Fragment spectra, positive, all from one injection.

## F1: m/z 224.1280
1) 91.054,1
2) 93.070,9 C7H9+
3) 121.065,12 C8H9O+
4) 165.055,43 C9H9O3+ loss of C3H9N
5) 224.128,100 precursor
Call: The ion is C12H18NO3+. It comes off at 3.4 min.

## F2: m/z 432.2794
1) 131.070,3
2) 133.086,100 C6H13O3+
3) 175.096,2
4) 177.112,25 C8H17O4+
5) 221.138,4
6) 371.227,4
7) 415.254,11 C18H39O10+ loss of NH3
Call: Nonaethylene glycol, OCCOCCOCCOCCOCCOCCOCCOCCOCCO or a close isomer (C18H38O10, [M+NH4]+). It comes off at 3.8 min.
Structure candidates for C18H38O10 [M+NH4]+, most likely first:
  46% Nonaethylene glycol, OCCOCCOCCOCCOCCOCCOCCOCCOCCO
  54% none of these

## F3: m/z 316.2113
1) 102.091,52 C5H12NO+
2) 115.039,2
3) 123.117,15 C9H15+
4) 128.107,3 C7H14NO+
5) 133.050,1
6) 184.170,3 C11H22NO+
7) 316.212,100 precursor
Call: Likely formula C16H29NO5 ([M+H]+, ion C16H30NO5+). It comes off at 4.6 min.
Structure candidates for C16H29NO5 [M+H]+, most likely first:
  11% COC(=O)CCC(=O)OCCN1C(C)(C)CC(O)CC1(C)C
  3% CC1(C)CC(OC(=O)CCCC(=O)O)CC(C)(C)N1CCO (in silico)
  3% COC(=O)CCC(=O)OC1CC(C)(C)N(CCO)C(C)(C)C1 (in silico)
  83% none of these

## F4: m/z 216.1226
1) 99.044,7 C5H7O2+
2) 102.091,13 C5H12NO+
3) 115.039,12 C5H7O3+
4) 159.065,63 C7H11O4+ loss of C3H7N
5) 163.148,3
6) 181.158,1
7) 216.123,100 precursor
Call: The ion is C10H18NO4+. It comes off at 4.9 min.

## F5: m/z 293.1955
1) 100.039,3
2) 101.059,100 C5H9O2+
3) 116.130,4
4) 149.023,5
5) 200.143,4
6) 263.138,3
7) 270.220,3
8) 275.197,6
Call: Likely formula C14H28O6 ([M+H]+, ion C14H29O6+). It comes off at 5.2 min.

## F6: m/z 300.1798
1) 100.076,5 C5H10NO+
2) 106.086,2
3) 112.076,4
4) 123.117,8 C9H15+
5) 139.112,3
6) 168.138,100 C10H18NO+
7) 300.180,45 precursor
Call: Tentative composition C15H26NO5+. It comes off at 5.3 min.

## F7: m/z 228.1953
1) 95.085,30 C7H11+
2) 97.101,12 C7H13+
3) 109.101,33 C8H13+
4) 119.085,9 C9H11+
5) 133.101,11 C10H13+ loss of C3H13NO2
6) 137.096,6
7) 147.117,8 C11H15+ loss of C2H11NO2
8) 149.133,6 C11H17+ loss of C2H9NO2
9) 151.148,12 C11H19+ loss of C2H7NO2
10) 175.148,91 C13H19+ loss of 2 H2O + NH3
11) 193.158,66 C13H21O+ loss of H2O + NH3
12) 210.185,67 C13H24NO+ loss of H2O
13) 211.169,36 C13H23O2+ loss of NH3
14) 228.195,100 precursor
Call: The ion is C13H26NO2+. It comes off at 8.4 min.

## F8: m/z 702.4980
1) 103.039,100 C4H7O3+
2) 103.076,4
3) 119.070,5 C5H11O3+
4) 131.070,12 C6H11O3+
5) 133.086,74 C6H13O3+
6) 147.065,16 C6H11O4+
7) 175.096,11 C8H15O4+
8) 177.112,22 C8H17O4+
9) 191.090,4
10) 207.121,4
11) 235.119,7
12) 252.116,4
13) 371.163,4
14) 660.049,3
Call: Likely formula C34H68O13 ([M+NH4]+, ion C34H72NO13+). It comes off at 11.4 min.
Structure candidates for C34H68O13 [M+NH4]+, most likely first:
  19% CCCCCCCCOCCOCCOCCOCCOCCOCCOCCOCCOCCOCCOCC(=O)OC(C)(C)C
  10% CCCCCCCCCCCCOCCOCCOCCOCCOCCOCCOCCOCCOCCOCCOCC(=O)O
  3% CCCCCCCCCCCCOC(=O)COCCOCCOCCOCCOCCOCCOCCOCCOCCOCCO (in silico)
  68% none of these

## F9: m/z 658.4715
1) 103.039,100 C4H7O3+
2) 131.070,16 C6H11O3+
3) 133.086,79 C6H13O3+
4) 147.065,13 C6H11O4+
5) 163.097,6
6) 175.096,9 C8H15O4+
7) 177.112,25 C8H17O4+
8) 190.893,3
9) 207.122,6 C9H19O5+
10) 259.074,3
11) 371.164,14
12) 451.103,3
13) 552.890,3
14) 643.960,4
Call: Likely formula C32H64O12 ([M+NH4]+, ion C32H68NO12+). Class: Carboxylic acids and derivatives. It comes off at 11.4 min.
Structure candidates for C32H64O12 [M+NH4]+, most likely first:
  16% CCCCCCCCCCCCOCCOCCOCCOCCOCCOCCOCCOCCOCCOCC(=O)O
  13% CCCCCCCCOCCOCCOCCOCCOCCOCCOCCOCCOCCOCC(=O)OC(C)(C)C
  4% CCCCCCCCCCCCOC(=O)COCCOCCOCCOCCOCCOCCOCCOCCOCCO (in silico)
  67% none of these

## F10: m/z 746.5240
1) 103.039,100 C4H7O3+
2) 131.070,9 C6H11O3+
3) 133.086,44 C6H13O3+
4) 147.066,6 C6H11O4+
5) 159.118,4
6) 177.112,7 C8H17O4+
7) 184.073,15 C9H12O4+•
8) 186.962,4
9) 243.885,4
10) 371.160,7
11) 379.172,5
12) 584.522,4
13) 670.638,4
14) 676.795,4
Call: Likely formula C36H72O14 ([M+NH4]+, ion C36H76NO14+). Class: Carboxylic acids and derivatives. It comes off at 11.4 min.
Structure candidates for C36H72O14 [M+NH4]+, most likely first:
  15% CCCCCCCCCCCCOCCOCCOCCOCCOCCOCCOCCOCCOCCOCCOCCOCC(=O)O
  15% CCCCCCCCOCCOCCOCCOCCOCCOCCOCCOCCOCCOCCOCCOCC(=O)OC(C)(C)C
  70% none of these

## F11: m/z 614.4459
1) 103.039,100 C4H7O3+
2) 131.071,13 C6H11O3+
3) 133.086,87 C6H13O3+
4) 147.065,14 C6H11O4+
5) 163.096,8 C7H15O4+
6) 175.096,16 C8H15O4+
7) 177.112,26 C8H17O4+
8) 191.091,8 C8H15O5+
9) 207.122,9 C9H19O5+
10) 216.122,4 C10H18NO4+
11) 235.117,8 C10H19O6+
12) 352.140,4
13) 371.162,11
14) 429.233,13 C18H37O11+
Call: Likely formula C30H60O11 ([M+NH4]+, ion C30H64NO11+). It comes off at 11.4 min.
Structure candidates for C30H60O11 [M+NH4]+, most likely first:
  23% CCCCCCCCCCCCOCCOCCOCCOCCOCCOCCOCCOCCOCC(=O)O
  19% CCCCCCCCOCCOCCOCCOCCOCCOCCOCCOCCOCC(=O)OC(C)(C)C
  58% none of these

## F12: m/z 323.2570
1) 98.984,8
2) 110.131,4
3) 122.060,4
4) 132.144,4
5) 136.896,3
6) 151.149,3
7) 222.120,3
8) 235.169,34 C15H23O2+ loss of C5H12O
9) 264.991,5
10) 305.247,100 C20H33O2+ loss of H2O
11) 318.984,4
12) 323.256,12 precursor
Call: The ion is C20H35O3+. It comes off at 11.8 min.

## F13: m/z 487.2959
1) 319.109,19 C17H20O4P+
2) 375.172,100 C21H28O4P+
3) 431.234,13 C25H36O4P+ loss of C4H8
Call: Likely formula C29H43O4P ([M+H]+, ion C29H44O4P+). It comes off at 12.3 min.
Structure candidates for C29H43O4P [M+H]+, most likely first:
  33% CC(C)(C)c1cc2c(c(C(C)(C)C)c1)OP(=O)(O)Oc1c(cc(C(C)(C)C)cc1C(C)(C)C)C2
  4% CC(C)(C)c1ccc2c(C(C)(C)C)c1Cc1c(C(C)(C)C)ccc(c1C(C)(C)C)OP(=O)(O)O2
  4% COP1(=O)Oc2c(cc(C(C)(C)C)cc2C(C)(C)C)-c2cc(C(C)(C)C)cc(C(C)(C)C)c2O1
  4% CC(C)(C)c1cc2c(c(C(C)(C)C)c1)Cc1c(cc(C(C)(C)C)cc1C(C)(C)C)OP(=O)(O)O2
  55% none of these

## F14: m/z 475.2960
1) 251.047,36 C12H12O4P+
2) 307.109,100 C16H20O4P+
3) 363.172,90 C20H28O4P+
Call: Likely formula C28H43O4P ([M+H]+, ion C28H44O4P+). It comes off at 16.5 min.
Structure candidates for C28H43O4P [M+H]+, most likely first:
  36% bis(2,4-ditert-butylphenyl) hydrogen phosphate, CC(C)(C)c1ccc(OP(=O)(O)Oc2ccc(C(C)(C)C)cc2C(C)(C)C)c(C(C)(C)C)c1
  64% none of these

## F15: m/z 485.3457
1) 121.065,65 C8H9O+
2) 133.086,100
3) 147.080,15 C10H11O+
4) 149.096,7 C10H13O+
5) 163.111,5 C11H15O+
6) 165.091,74 C10H13O2+
7) 177.112,24
8) 209.117,28 C12H17O3+
9) 247.205,59 C17H27O+
10) 271.154,6 C14H23O5+
11) 291.232,82 C19H31O2+
12) 315.180,7 C16H27O6+
13) 335.258,3
14) 359.206,28 C18H31O7+
Call: Likely formula C27H48O7 ([M+H]+, ion C27H49O7+). It comes off at 16.9 min.
Structure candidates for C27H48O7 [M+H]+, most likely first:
  44% CCCCCCCCCc1ccc(OCCOCCOCCOCCOCCOCCO)cc1
  11% CCCCCCC(C)(C)c1ccc(OCCOCCOCCOCCOCCOCCO)cc1
  9% CCCCCCCCCc1ccccc1OCCOCCOCCOCCOCCOCCO
  5% CCC(C)CCC(CC)c1ccc(OCCOCCOCCOCCOCCOCCO)cc1
  31% none of these

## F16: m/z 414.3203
1) 121.065,100 C8H9O+
2) 133.086,59
3) 165.091,93 C10H13O2+
4) 177.113,7
5) 209.117,22 C12H17O3+
6) 213.050,8
7) 235.777,6
8) 247.205,18
9) 271.154,96 C14H23O5+
10) 291.233,12
11) 301.141,13
12) 328.828,8
13) 336.931,7
14) 410.230,6
Call: Likely formula C23H40O5 ([M+NH4]+, ion C23H44NO5+). It comes off at 17.3 min.
Structure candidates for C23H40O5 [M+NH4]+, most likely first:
  19% CCCCCCC(C)(C)c1ccc(OCCOCCOCCOCCO)cc1
  81% none of these

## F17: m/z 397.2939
1) 93.070,5 C7H9+
2) 110.005,3
3) 121.065,100 C8H9O+
4) 133.086,29
5) 135.081,4
6) 147.080,13 C10H11O+
7) 149.096,7 C10H13O+
8) 163.111,3
9) 165.091,55 C10H13O2+
10) 177.111,4
11) 209.117,8 C12H17O3+
12) 247.206,22 C17H27O+
13) 271.153,16 C14H23O5+
14) 291.232,14 C19H31O2+
Call: The ion is C23H41O5+. It comes off at 17.6 min.

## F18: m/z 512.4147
1) 133.086,100 C6H13O3+
2) 177.112,29 C8H17O4+
3) 195.123,3
4) 221.138,4
5) 239.149,6 C10H23O6+
6) 283.175,7 C12H27O7+
7) 327.201,33 C14H31O8+
Call: Likely formula C26H54O8 ([M+NH4]+, ion C26H58NO8+). Class: Organooxygen compounds. It comes off at 17.7 min.
Structure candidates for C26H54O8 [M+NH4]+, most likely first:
  38% Dodecylheptaglycol, CCCCCCCCCCCCOCCOCCOCCOCCOCCOCCOCCO
  4% CCCCCCCCCCC(C)OCCOCCOCCOCCOCCOCCOCCO (in silico)
  4% CCCCCCCC(CCCC)OCCOCCOCCOCCOCCOCCOCCO
  54% none of these

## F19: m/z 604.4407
1) 103.039,9 C4H7O3+
2) 121.065,33 C8H9O+
3) 131.070,5 C6H11O3+
4) 133.086,100
5) 147.080,14 C10H11O+
6) 149.096,7 C10H13O+
7) 163.112,5 C11H15O+
8) 165.091,40 C10H13O2+
9) 177.112,23
10) 191.108,6
11) 209.117,18 C12H17O3+
12) 261.221,58 C18H29O+
13) 287.235,5
14) 305.247,85 C20H33O2+
Call: Likely formula C32H58O9 ([M+NH4]+, ion C32H62NO9+). It comes off at 17.8 min.
Structure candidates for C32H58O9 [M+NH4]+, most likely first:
  7% CCCCCCCCCCc1ccc(OCCOCCOCCOCCOCCOCCOCCOCCO)cc1 (in silico)
  4% CCCCCCCC(C)(C)c1ccc(OCCOCCOCCOCCOCCOCCOCCOCCO)cc1 (in silico)
  89% none of these

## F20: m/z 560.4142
1) 121.065,45 C8H9O+
2) 133.086,100
3) 147.081,13 C10H11O+
4) 163.112,5 C11H15O+
5) 165.091,53 C10H13O2+
6) 177.112,19
7) 209.117,25 C12H17O3+
8) 261.221,58 C18H29O+
9) 287.237,4 C20H31O+
10) 305.247,83 C20H33O2+
11) 349.272,4
12) 403.233,14 C20H35O8+
13) 439.316,9
14) 543.387,4
Call: Likely formula C30H54O8 ([M+NH4]+, ion C30H58NO8+). It comes off at 17.9 min.
Structure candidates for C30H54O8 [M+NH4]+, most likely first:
  12% CCCCCCCCCCc1ccc(OCCOCCOCCOCCOCCOCCOCCO)cc1 (in silico)
  88% none of these

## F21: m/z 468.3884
1) 133.086,100
2) 151.097,2
3) 177.112,29
4) 195.123,9 C8H19O5+
5) 239.149,8 C10H23O6+
6) 283.175,45 C12H27O7+
Call: Likely formula C24H50O7 ([M+NH4]+, ion C24H54NO7+). It comes off at 18.0 min.
Structure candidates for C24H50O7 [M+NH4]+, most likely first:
  30% Hexaethylene glycol monododecyl ether, CCCCCCCCCCCCOCCOCCOCCOCCOCCOCCO
  7% CCCCCCCCCCC(C)OCCOCCOCCOCCOCCOCCO (in silico)
  7% CC(C)CC(C)CC(CC(C)C)OCCOCCOCCOCCOCCOCCO
  56% none of these

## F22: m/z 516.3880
1) 121.065,65 C8H9O+
2) 133.086,100
3) 147.080,14 C10H11O+
4) 163.112,4 C11H15O+
5) 165.091,77 C10H13O2+
6) 177.112,24
7) 191.107,3
8) 209.117,34 C12H17O3+
9) 261.221,56 C18H29O+
10) 271.154,8 C14H23O5+
11) 305.247,73
12) 315.181,7 C16H27O6+
13) 359.206,40 C18H31O7+
14) 499.367,4
Call: Likely formula C28H50O7 ([M+NH4]+, ion C28H54NO7+). It comes off at 18.2 min.

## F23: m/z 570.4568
1) 131.070,2
2) 133.086,100 C6H13O3+
3) 177.112,29 C8H17O4+
4) 195.122,2
5) 221.138,4
6) 239.149,3
7) 283.175,3
8) 327.201,5 C14H31O8+
9) 371.228,16 C16H35O9+
Call: Likely formula C29H60O9 ([M+NH4]+, ion C29H64NO9+). Class: Organooxygen compounds. It comes off at 19.5 min.
Structure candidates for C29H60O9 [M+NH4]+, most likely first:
  27% CCCCCCCCCCCC(C)OCCOCCOCCOCCOCCOCCOCCOCCO
  18% CCCCCCCCCCCCCOCCOCCOCCOCCOCCOCCOCCOCCO
  55% none of these

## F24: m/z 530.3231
1) 91.054,12 C7H7+
2) 93.069,19 C7H9+
3) 95.085,22 C7H11+
4) 105.070,13 C8H9+
5) 107.085,15 C8H11+
6) 109.101,12 C8H13+
7) 119.085,13 C9H11+
8) 121.065,11 C8H9O+
9) 121.101,18 C9H13+
10) 133.086,9
11) 133.101,16 C10H13+
12) 135.117,11 C10H15+
13) 358.311,7 C24H40NO+
14) 389.305,100 C25H41O3+
Call: Lipid: LPE 22:4 (C27H48NO7P, [M+H]+). It comes off at 19.9 min.

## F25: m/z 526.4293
1) 133.086,100
2) 177.112,29
3) 195.123,3
4) 221.138,4
5) 239.149,6 C10H23O6+
6) 283.175,7 C12H27O7+
7) 327.201,30 C14H31O8+
Call: Likely formula C27H56O8 ([M+NH4]+, ion C27H60NO8+). It comes off at 19.9 min.
Structure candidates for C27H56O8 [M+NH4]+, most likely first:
  17% CCCCCCCCCCCCCOCCOCCOCCOCCOCCOCCOCCO
  9% CCCCCCCCCCCC(C)OCCOCCOCCOCCOCCOCCOCCO (in silico)
  74% none of these

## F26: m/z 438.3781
1) 103.075,3
2) 133.086,100
3) 151.096,13 C6H15O4+
4) 177.112,21
5) 195.122,12 C8H19O5+
6) 239.149,98 C10H23O6+
7) 253.165,2
8) 266.284,5
Call: Likely formula C23H48O6 ([M+NH4]+, ion C23H52NO6+). It comes off at 20.7 min.
Structure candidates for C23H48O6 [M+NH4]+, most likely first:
  13% 2-[2-[2-[2-(2-tridecoxyethoxy)ethoxy]ethoxy]ethoxy]ethanol, CCCCCCCCCCCCCOCCOCCOCCOCCOCCO
  12% CCCCCCCCCCCC(C)OCCOCCOCCOCCOCCO (in silico)
  75% none of these

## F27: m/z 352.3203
1) 95.085,14 C7H11+
2) 97.101,3
3) 109.101,14 C8H13+
4) 123.117,11 C9H15+
5) 137.132,6 C10H17+
6) 141.127,3
7) 151.148,3
8) 209.190,3
9) 251.200,3
10) 299.273,4 C22H35+ loss of 2 H2O + NH3
11) 307.299,6 C21H39O+ loss of CH3NO
12) 317.283,13 C22H37O+ loss of H2O + NH3
13) 335.294,100 C22H39O2+ loss of NH3
14) 352.320,14 precursor
Call: The ion is C22H42NO2+. It comes off at 20.9 min.

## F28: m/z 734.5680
1) 184.024,100 C7H6NO5+
2) 252.051,5
3) 386.467,3
4) 408.033,3
5) 542.485,4
6) 596.531,5
7) 613.799,5
8) 632.649,4
9) 634.908,5
10) 671.626,3
11) 716.646,12
12) 717.736,3
13) 725.757,12
14) 726.707,10
Call: The ion is C40H81NO8P+. It comes off at 22.2 min.

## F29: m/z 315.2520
1) 121.101,20 C9H13+
2) 139.112,53 C9H15O+
3) 149.095,7 C10H13O+
4) 157.122,15 C9H17O2+
5) 167.106,8 C10H15O2+
6) 177.091,2
7) 185.117,100 C10H17O3+
8) 203.128,56 C10H19O4+
9) 241.180,15 C14H25O3+ loss of C4H10O
10) 257.887,12
11) 259.190,23 C14H27O4+ loss of C4H8
Call: Level 2: Dibutyl sebacate | C18H34O4 | [M+H]+ | CCCCOC(=O)CCCCCCCCC(=O)OCCCC. It comes off at 22.4 min.

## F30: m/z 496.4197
1) 103.075,4
2) 133.086,100
3) 151.096,2
4) 177.112,29
5) 184.073,3
6) 195.122,8 C8H19O5+
7) 239.149,8 C10H23O6+
8) 283.175,54 C12H27O7+
Call: Likely formula C26H54O7 ([M+NH4]+, ion C26H58NO7+). It comes off at 22.6 min.
Structure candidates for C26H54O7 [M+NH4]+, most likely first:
  43% 3,6,9,12,15,18-Hexaoxadotriacontan-1-ol, CCCCCCCCCCCCCCOCCOCCOCCOCCOCCOCCO
  7% CCCCCCCCCCCCC(C)OCCOCCOCCOCCOCCOCCO (in silico)
  50% none of these

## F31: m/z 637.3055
1) 337.023,6 C7H13O15+
2) 393.086,17 C11H21O15+
3) 469.117,5 C17H25O15+
4) 525.179,36 C21H33O15+
5) 581.242,100 C25H41O15+ loss of C4H8
6) 637.305,13 precursor
Call: C29H49O15+ fits the precursor and fragments; [M+H]+ of C29H48O15. Structure not assigned. It comes off at 23.8 min.

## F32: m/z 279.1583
1) 95.085,27 C7H11+
2) 139.112,20 C9H15O+
3) 149.023,100 C8H5O3+
4) 157.077,17
5) 157.113,17
6) 184.231,23
7) 187.863,18
8) 198.820,20
9) 201.043,23
10) 279.154,63
Call: Likely formula C16H22O4 ([M+H]+, ion C16H23O4+). It comes off at 26.9 min.
Structure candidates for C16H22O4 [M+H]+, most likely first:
  30% Dibutyl phthalate, CCCCOC(=O)c1ccccc1C(=O)OCCCC
  4% Octyl hydrogen phthalate, CCCCCCCCOC(=O)c1ccccc1C(=O)O
  4% Diisobutyl phthalate, CC(C)COC(=O)c1ccccc1C(=O)OCC(C)C
  62% none of these

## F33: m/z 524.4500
1) 97.101,5 C7H13+
2) 111.116,4 C8H15+
3) 117.091,5 C6H13O2+
4) 133.086,100
5) 177.112,27
6) 184.073,6
7) 195.122,5 C8H19O5+
8) 239.149,6 C10H23O6+
9) 283.175,14 C12H27O7+
10) 507.420,2
Call: Likely formula C28H58O7 ([M+NH4]+, ion C28H62NO7+). It comes off at 28.3 min.
Structure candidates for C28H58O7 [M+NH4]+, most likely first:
  47% CCCCCCCCCCCCCCCCOCCOCCOCCOCCOCCOCCO
  53% none of these

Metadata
Species: Papio anubis
Instrument: LTQ Orbitrap Velos (Thermo Scientific)
Material: fetal cardiac tissue
Title: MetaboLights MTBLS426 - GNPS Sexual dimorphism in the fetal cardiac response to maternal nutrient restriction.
